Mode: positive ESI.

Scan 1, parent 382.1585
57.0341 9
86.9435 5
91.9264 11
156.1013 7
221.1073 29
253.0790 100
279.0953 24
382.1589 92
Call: C21H24N3O2S+; most likely C21H23N3O2S as [M+H]+. No structure assigned. Likely class: Benzothiazepines. Estimated probability 0.97. Eluted at 311 s.
Peaks:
m/z 57.0341 C3H5O+
m/z 156.1013 C8H14NO2+
m/z 221.1073 C15H13N2+
m/z 253.0790 C15H13N2S+
m/z 279.0953 C17H15N2S+
m/z 382.1589 C21H24N3O2S+ precursor

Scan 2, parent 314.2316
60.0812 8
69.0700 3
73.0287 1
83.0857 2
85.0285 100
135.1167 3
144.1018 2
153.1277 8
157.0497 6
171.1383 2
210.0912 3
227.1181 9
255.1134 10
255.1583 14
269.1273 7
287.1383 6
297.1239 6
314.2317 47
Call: [M+H]+ of CAR 10:1, C17H31NO4 (rule-based lipid annotation). The chain is known only by its carbons and double bonds. Eluted at 314 s.
Peaks:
m/z 60.0812 C3H10N+
m/z 85.0285 C4H5O2+
m/z 153.1277 C10H17O+
m/z 157.0497 C7H9O4+
m/z 255.1583 C14H23O4+ loss of C3H9N
m/z 314.2317 C17H32NO4+ precursor

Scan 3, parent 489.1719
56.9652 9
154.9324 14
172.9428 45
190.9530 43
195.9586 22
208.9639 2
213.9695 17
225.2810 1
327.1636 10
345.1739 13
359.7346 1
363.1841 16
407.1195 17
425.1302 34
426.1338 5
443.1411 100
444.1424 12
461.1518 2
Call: No confident match or formula. Eluted at 319 s.

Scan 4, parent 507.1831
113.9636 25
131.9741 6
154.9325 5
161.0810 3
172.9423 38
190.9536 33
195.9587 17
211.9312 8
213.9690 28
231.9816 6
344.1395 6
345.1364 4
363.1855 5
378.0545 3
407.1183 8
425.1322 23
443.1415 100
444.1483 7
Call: No confident match or formula. Eluted at 320 s.

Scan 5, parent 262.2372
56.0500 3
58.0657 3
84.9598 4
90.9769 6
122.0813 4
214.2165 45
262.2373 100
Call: Ion formula C14H32NO3+; adduct and structure open. Likely class: Organonitrogen compounds. Estimated probability 0.94. Eluted at 321 s.
Ranked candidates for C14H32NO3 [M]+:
CCCCCCCCCC[N+](O)(CCO)CCO (in silico) (0.15)
not listed (0.85)
Peaks:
m/z 56.0500 C3H6N+
m/z 58.0657 C3H8N+
m/z 122.0813 C4H12NO3+
m/z 214.2165 C13H28NO+ loss of CH4O2
m/z 262.2373 C14H32NO3+ precursor

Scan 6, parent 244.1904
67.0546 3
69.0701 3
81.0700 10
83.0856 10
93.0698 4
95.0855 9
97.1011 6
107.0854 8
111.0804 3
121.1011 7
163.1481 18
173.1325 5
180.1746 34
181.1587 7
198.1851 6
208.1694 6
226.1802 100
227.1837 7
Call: C13H26NO3+; most likely C13H25NO3 as [M+H]+. No structure assigned. Likely class: Fatty Acyls. Estimated probability 0.99. Eluted at 323 s.
Ranked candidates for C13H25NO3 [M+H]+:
13-amino-13-oxotridecanoic acid, NC(=O)CCCCCCCCCCCC(=O)O (in silico) (0.21)
not listed (0.79)
Peaks:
m/z 81.0700 C6H9+
m/z 83.0856 C6H11+
m/z 95.0855 C7H11+
m/z 97.1011 C7H13+
m/z 107.0854 C8H11+
m/z 121.1011 C9H13+
m/z 163.1481 C12H19+ loss of CH7NO3
m/z 173.1325 C13H17+ loss of H9NO3
m/z 180.1746 C12H22N+ loss of CH2O2 + H2O
m/z 181.1587 C12H21O+ loss of CH5NO2
m/z 198.1851 C12H24NO+ loss of CH2O2
m/z 208.1694 C13H22NO+ loss of 2 H2O
m/z 226.1802 C13H24NO2+ loss of H2O

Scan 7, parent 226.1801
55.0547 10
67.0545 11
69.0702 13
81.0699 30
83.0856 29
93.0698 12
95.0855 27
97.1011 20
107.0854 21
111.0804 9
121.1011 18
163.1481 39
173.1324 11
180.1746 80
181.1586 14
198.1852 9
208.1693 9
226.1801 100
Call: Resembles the [M+H-H2O]+ spectrum of FA 13:1;O2 (m/z 227.1642); the precursor differs by +HN -O. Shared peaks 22, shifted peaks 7. That gives C13H24NO2+. Reads as O replaced by NH (such as acid to amide). The formula is firmer than the structure. Co-elutes with scan 6, which gives this ion as a fragment: possibly formed in the source. Eluted at 323 s.
Peaks:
m/z 55.0547 C4H7+
m/z 67.0545 C5H7+
m/z 69.0702 C5H9+
m/z 81.0699 C6H9+
m/z 83.0856 C6H11+
m/z 93.0698 C7H9+
m/z 95.0855 C7H11+
m/z 97.1011 C7H13+
m/z 107.0854 C8H11+
m/z 111.0804 C7H11O+
m/z 121.1011 C9H13+
m/z 163.1481 C12H19+ loss of CH5NO2
m/z 180.1746 C12H22N+ loss of CH2O2
m/z 181.1586 C12H21O+ loss of CH3NO
m/z 226.1801 C13H24NO2+ precursor

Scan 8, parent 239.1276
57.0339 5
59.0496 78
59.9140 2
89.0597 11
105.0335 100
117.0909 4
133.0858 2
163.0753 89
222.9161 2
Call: C13H19O4+; most likely C13H18O4 as [M+H]+. No structure assigned. Estimated probability 0.98. Eluted at 323 s.
Ranked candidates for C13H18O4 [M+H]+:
2-[2-(2-methoxyethoxy)ethoxy]-1-phenylethanone, COCCOCCOCC(=O)c1ccccc1 (0.14)
1-(2-hydroxypropoxy)propan-2-yl benzoate, CC(O)COCC(C)OC(=O)c1ccccc1 (0.09)
not listed (0.77)
Peaks:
m/z 57.0339 C3H5O+
m/z 59.0496 C3H7O+
m/z 89.0597 C4H9O2+
m/z 105.0335 C7H5O+
m/z 117.0909 C6H13O2+
m/z 163.0753 C10H11O2+ loss of C3H8O2

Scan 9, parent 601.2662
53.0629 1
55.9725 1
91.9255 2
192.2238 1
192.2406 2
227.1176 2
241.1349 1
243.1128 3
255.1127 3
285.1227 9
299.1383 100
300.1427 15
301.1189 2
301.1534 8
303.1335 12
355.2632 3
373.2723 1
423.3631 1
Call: Ion formula C33H37N4O7+; adduct and structure open. Likely class: Tetrapyrroles and derivatives. Estimated probability 0.95. Eluted at 324 s.
Peaks:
m/z 285.1227 C16H17N2O3+
m/z 299.1383 C17H19N2O3+
m/z 301.1534 C17H21N2O3+
m/z 303.1335 C16H19N2O4+

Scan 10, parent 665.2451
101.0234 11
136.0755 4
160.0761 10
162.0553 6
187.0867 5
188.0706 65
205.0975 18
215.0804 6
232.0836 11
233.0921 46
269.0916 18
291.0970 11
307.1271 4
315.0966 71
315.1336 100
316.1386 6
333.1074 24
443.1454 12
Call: No annotation. Eluted at 324 s.

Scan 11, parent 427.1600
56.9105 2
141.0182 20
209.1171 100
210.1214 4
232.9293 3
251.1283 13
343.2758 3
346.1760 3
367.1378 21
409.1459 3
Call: Ion formula C20H27O10+; adduct and structure open. Estimated probability 0.98. Eluted at 328 s.
Peaks:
m/z 141.0182 C6H5O4+
m/z 209.1171 C12H17O3+
m/z 251.1283 C14H19O4+
m/z 367.1378 C18H23O8+ loss of C2H4O2

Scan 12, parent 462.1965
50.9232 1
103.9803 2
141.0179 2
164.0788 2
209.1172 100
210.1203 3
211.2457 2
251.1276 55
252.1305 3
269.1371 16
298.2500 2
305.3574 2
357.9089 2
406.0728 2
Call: C20H32NO11+; most likely C20H28O11 as [M+NH4]+. No structure assigned. Estimated probability 0.99. Eluted at 329 s.
Peaks:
m/z 209.1172 C12H17O3+
m/z 251.1276 C14H19O4+

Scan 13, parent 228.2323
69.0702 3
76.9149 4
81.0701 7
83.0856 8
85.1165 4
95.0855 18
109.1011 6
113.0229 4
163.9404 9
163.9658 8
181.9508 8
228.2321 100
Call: Ion formula C14H30NO+; adduct and structure open. Estimated probability 0.99. Eluted at 330 s.
Peaks:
m/z 69.0702 C5H9+
m/z 81.0701 C6H9+
m/z 83.0856 C6H11+
m/z 95.0855 C7H11+
m/z 109.1011 C8H13+
m/z 228.2321 C14H30NO+ precursor

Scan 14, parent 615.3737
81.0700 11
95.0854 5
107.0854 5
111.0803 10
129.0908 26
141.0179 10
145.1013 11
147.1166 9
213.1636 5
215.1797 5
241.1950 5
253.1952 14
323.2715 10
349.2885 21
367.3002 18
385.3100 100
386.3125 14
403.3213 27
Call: C32H55O11+; most likely C32H54O11 as [M+H]+. No structure assigned. Likely class: Steroids and steroid derivatives. Estimated probability 0.92. Eluted at 331 s.
Peaks:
m/z 81.0700 C6H9+
m/z 95.0854 C7H11+
m/z 107.0854 C8H11+
m/z 111.0803 C7H11O+
m/z 129.0908 C7H13O2+
m/z 141.0179 C6H5O4+
m/z 145.1013 C11H13+
m/z 147.1166 C11H15+
m/z 213.1636 C16H21+
m/z 215.1797 C16H23+
m/z 241.1950 C18H25+
m/z 253.1952 C19H25+
m/z 385.3100 C26H41O2+
m/z 403.3213 C26H43O3+

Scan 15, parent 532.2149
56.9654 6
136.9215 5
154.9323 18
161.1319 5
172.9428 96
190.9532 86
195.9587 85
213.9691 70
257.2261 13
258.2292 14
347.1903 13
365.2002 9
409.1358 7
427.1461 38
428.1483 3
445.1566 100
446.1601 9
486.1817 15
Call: Unassigned. Eluted at 332 s.

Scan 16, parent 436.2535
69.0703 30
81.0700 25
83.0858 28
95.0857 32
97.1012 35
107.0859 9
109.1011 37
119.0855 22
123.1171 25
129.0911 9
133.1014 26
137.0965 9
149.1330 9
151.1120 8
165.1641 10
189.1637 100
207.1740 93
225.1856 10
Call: C20H38NO9+; most likely C20H34O9 as [M+NH4]+. No structure assigned. Estimated probability 0.93. Eluted at 332 s.
Peaks:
m/z 69.0703 C5H9+
m/z 81.0700 C6H9+
m/z 83.0858 C6H11+
m/z 95.0857 C7H11+
m/z 97.1012 C7H13+
m/z 107.0859 C8H11+
m/z 109.1011 C8H13+
m/z 119.0855 C9H11+
m/z 123.1171 C9H15+
m/z 129.0911 C7H13O2+
m/z 133.1014 C10H13+
m/z 137.0965 C9H13O+
m/z 149.1330 C11H17+
m/z 151.1120 C10H15O+
m/z 165.1641 C12H21+
m/z 189.1637 C14H21+
m/z 207.1740 C14H23O+
m/z 225.1856 C14H25O2+

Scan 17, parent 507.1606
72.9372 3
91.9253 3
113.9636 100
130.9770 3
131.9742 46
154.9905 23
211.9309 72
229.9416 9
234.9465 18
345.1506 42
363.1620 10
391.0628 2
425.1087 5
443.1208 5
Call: No confident match or formula. Eluted at 332 s.

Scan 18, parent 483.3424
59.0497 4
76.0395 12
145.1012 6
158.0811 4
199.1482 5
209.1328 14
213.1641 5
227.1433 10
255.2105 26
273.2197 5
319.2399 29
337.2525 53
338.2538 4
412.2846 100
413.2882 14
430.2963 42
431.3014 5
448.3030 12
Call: Tentative: glycocholic acid (C26H43NO6, [M+NH4]+), CC12C(O)CC3C(C(O)CC4CC(O)CCC43C)C1CCC2C(C)CCC(=O)NCC(=O)O, or a close isomer. (Steroids and steroid derivatives). Eluted at 334 s.
Peaks:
m/z 76.0395 C2H6NO2+
m/z 145.1012 C11H13+
m/z 158.0811 C7H12NO3+
m/z 199.1482 C15H19+
m/z 209.1328 C16H17+
m/z 213.1641 C16H21+
m/z 227.1433 C16H19O+
m/z 337.2525 C24H33O+
m/z 412.2846 C26H38NO3+ loss of H9NO3
m/z 430.2963 C26H40NO4+ loss of 2 H2O + NH3

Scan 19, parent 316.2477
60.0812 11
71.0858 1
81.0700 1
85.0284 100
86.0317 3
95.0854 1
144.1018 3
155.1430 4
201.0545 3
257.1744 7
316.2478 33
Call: Lipid CAR 10:0 (C17H33NO4, [M+H]+), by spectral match. The spectrum gives chain length, not branching or attachment site. Belongs to acylcarnitine. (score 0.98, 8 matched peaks). Eluted at 337 s.
Peaks:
m/z 60.0812 C3H10N+
m/z 71.0858 C5H11+
m/z 81.0700 C6H9+
m/z 85.0284 C4H5O2+
m/z 95.0854 C7H11+
m/z 144.1018 C7H14NO2+
m/z 155.1430 C10H19O+
m/z 257.1744 C14H25O4+ loss of C3H9N
m/z 316.2478 C17H34NO4+ precursor

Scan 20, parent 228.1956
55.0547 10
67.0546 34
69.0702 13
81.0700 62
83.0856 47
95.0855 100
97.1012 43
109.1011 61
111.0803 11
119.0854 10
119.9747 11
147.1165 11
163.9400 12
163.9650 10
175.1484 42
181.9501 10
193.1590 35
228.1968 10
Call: Ion formula C13H26NO2+; adduct and structure open. Estimated probability 1.00. Eluted at 338 s.
Peaks:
m/z 55.0547 C4H7+
m/z 67.0546 C5H7+
m/z 69.0702 C5H9+
m/z 81.0700 C6H9+
m/z 83.0856 C6H11+
m/z 95.0855 C7H11+
m/z 97.1012 C7H13+
m/z 109.1011 C8H13+
m/z 111.0803 C7H11O+
m/z 119.0854 C9H11+
m/z 147.1165 C11H15+ loss of C2H11NO2
m/z 175.1484 C13H19+ loss of 2 H2O + NH3
m/z 193.1590 C13H21O+ loss of H2O + NH3
m/z 228.1968 C13H26NO2+ precursor

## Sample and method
Source: Homo sapiens
Mass spectrometer: Q Exactive
This injection: extract: 80% ethanol; material: serum (NIST SRM 1950); dose: dilution factor 1; method: Kinetex 2.6 um C18
Title: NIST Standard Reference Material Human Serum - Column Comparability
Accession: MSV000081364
